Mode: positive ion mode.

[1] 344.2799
295.227:100[C18H31O3+ (loss of CH7NO)] 267.232:53[C17H31O2+ (loss of C2H7NO2)] 95.086:24[C7H11+] 81.070:18[C6H9+] 109.101:10[C8H13+] 67.054:10[C5H7+] 277.216:10[C18H29O2+ (loss of CH9NO2)] 57.034:9[C3H5O+] 69.070:8[C5H9+] 83.085:8[C6H11+] 107.085:7[C8H11+] 74.060:7 57.070:7[C4H9+] 85.065:7[C5H9O+] 89.060:7 93.070:6[C7H9+] 135.117:6[C10H15+] 134.081:6 133.086:5 249.221:5[C17H29O+ (loss of C2H9NO3)] 121.101:5[C9H13+] 55.055:5[C4H7+]
Annotation: The ion is C19H38NO4+. Eluted at 6.1 min.

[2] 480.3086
339.290:100[C21H39O3+] 69.070:16[C5H9+] 83.086:13[C6H11+] 95.086:12[C7H11+] 55.055:10[C4H7+] 81.070:10[C6H9+] 97.101:10[C7H13+] 57.070:7[C4H9+] 57.034:7[C3H5O+] 67.054:6[C5H7+] 109.101:6[C8H13+] 121.101:5[C9H13+] 93.070:5[C7H9+] 135.117:4[C10H15+] 71.086:4[C5H11+]
Annotation: LPE 18:1, C23H46NO7P, [M+H]+; lysophosphatidylethanolamine by its class-specific fragments. Eluted at 6.1 min.

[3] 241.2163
69.070:100[C5H9+] 57.070:77[C4H9+] 95.086:67[C7H11+] 83.086:63[C6H11+] 191.180:58[C14H23+ (loss of CH6O2)] 97.101:55[C7H13+] 121.101:53[C9H13+] 81.070:51[C6H9+] 109.101:50[C8H13+] 135.117:50 55.055:49[C4H7+] 107.086:41[C8H11+] 93.070:33[C7H9+] 209.190:32[C14H25O+ (loss of CH4O)] 67.054:32[C5H7+] 111.117:28[C8H15+] 91.054:26 71.086:26[C5H11+] 93.037:25 97.065:24[C6H9O+] 149.133:24 111.081:21[C7H11O+]
Annotation: Level 3: related to FA 14:1, with +CH2 (+14.0157 Da). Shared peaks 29, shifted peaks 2. So [M+H]+ of C15H28O2. Suggests one more CH2 (methylated form or homolog). The scaffold is a hypothesis. Eluted at 6.1 min.

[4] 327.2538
277.217:100[C18H29O2+ (loss of CH6O2)] 295.227:93[C18H31O3+ (loss of CH4O)] 95.086:69[C7H11+] 81.070:66[C6H9+] 327.254:53[C19H35O4+ (precursor)] 121.101:49[C9H13+] 93.070:45[C7H9+] 89.060:42 69.070:41[C5H9+] 291.232:40 304.186:37 67.054:37[C5H7+] 109.101:37[C8H13+] 267.232:35 83.086:34[C6H11+] 107.086:34[C8H11+] 135.117:30[C10H15+] 57.070:28[C4H9+] 55.055:27[C4H7+] 98.984:27 147.117:22[C11H15+] 133.101:22[C10H13+]
Annotation: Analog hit: FA 18:1;O methyl ester | [M+H-H2O]+ | delta +31.9898 | +O2. (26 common, 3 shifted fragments) Ion formula C19H35O4+. The formula is firmer than the structure. Eluted at 6.1 min.

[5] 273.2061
163.148:100[C12H19+] 259.191:71[C14H27O4+ (loss of CH2)] 181.159:59[C12H21O+ (loss of C3H8O3)] 81.070:56[C6H9+] 121.101:46[C9H13+] 107.086:45[C8H11+] 95.086:44[C7H11+] 69.070:43[C5H9+] 173.133:40[C13H17+] 83.086:40[C6H11+] 255.175:39 97.101:38[C7H13+] 139.112:37[C9H15O+] 93.070:30[C7H9+] 55.055:24[C4H7+] 67.054:24[C5H7+] 97.065:23[C6H9O+] 57.070:16[C4H9+] 131.086:16[C10H11+] 79.054:15[C6H7+] 203.128:14[C10H19O4+ (loss of C5H10)] 111.081:14[C7H11O+]
Annotation: C15H29O4+; most likely C15H28O4 as [M+H]+. No structure assigned. Eluted at 6.2 min.
Possible structures for C15H28O4 [M+H]+ (probability): 15% Dimethyl brassylate, COC(=O)CCCCCCCCCCCC(=O)OC | 85% other

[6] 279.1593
149.024:100[C8H5O3+] 95.086:17[C7H11+] 81.070:14[C6H9+] 67.054:10[C5H7+] 57.070:10[C4H9+] 109.101:9[C8H13+]
Annotation: C16H22O4, [M+H]+: Dibutyl phthalate or an isomer (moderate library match). CCCCOC(=O)c1ccccc1C(=O)OCCCC. Eluted at 6.2 min.

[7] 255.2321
69.070:100[C5H9+] 95.086:77[C7H11+] 83.086:75[C6H11+] 57.070:73[C4H9+] 205.195:65[C15H25+ (loss of CH6O2)] 81.070:62[C6H9+] 135.117:57[C10H15+] 121.101:50[C9H13+] 97.101:46[C7H13+] 67.054:45[C5H7+] 55.055:45[C4H7+] 93.070:42[C7H9+] 109.101:42[C8H13+] 107.086:41[C8H11+] 214.217:39 149.133:38 223.206:38[C15H27O+ (loss of CH4O)] 255.232:35[C16H31O2+ (precursor)] 71.086:33[C5H11+] 123.117:29[C9H15+] 97.065:29[C6H9O+] 213.037:27
Annotation: The ion is C16H31O2+. Eluted at 6.2 min.

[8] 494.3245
339.290:100[C21H39O3+] 58.065:21 69.070:16[C5H9+] 83.086:12[C6H11+] 95.086:12[C7H11+] 55.055:11[C4H7+] 81.070:10[C6H9+] 97.101:9[C7H13+] 67.054:7[C5H7+] 57.034:6[C3H5O+] 57.070:6[C4H9+] 109.101:6[C8H13+] 121.101:5[C9H13+] 135.117:4[C10H15+]
Annotation: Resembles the [M+H]+ spectrum of LPE 18:1 (m/z 480.3085); the precursor differs by +CH2. (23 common, 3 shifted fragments) So [M+H]+ of C24H48NO7P. Reads as one more CH2 (methylated form or homolog). Treat the relationship as a lead only. Eluted at 6.2 min.

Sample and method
Sample origin: Labrenzia alba
Mass spectrometer: Q Exactive Plus
Preparation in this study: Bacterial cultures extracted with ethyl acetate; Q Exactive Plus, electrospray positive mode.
Sample metadata: method: Q Exactive Plus, positive ESI; material: bacterial culture extract from marine coral isolate; extract: ethyl acetate
Data set: 18 Bacterial Strains 03092020
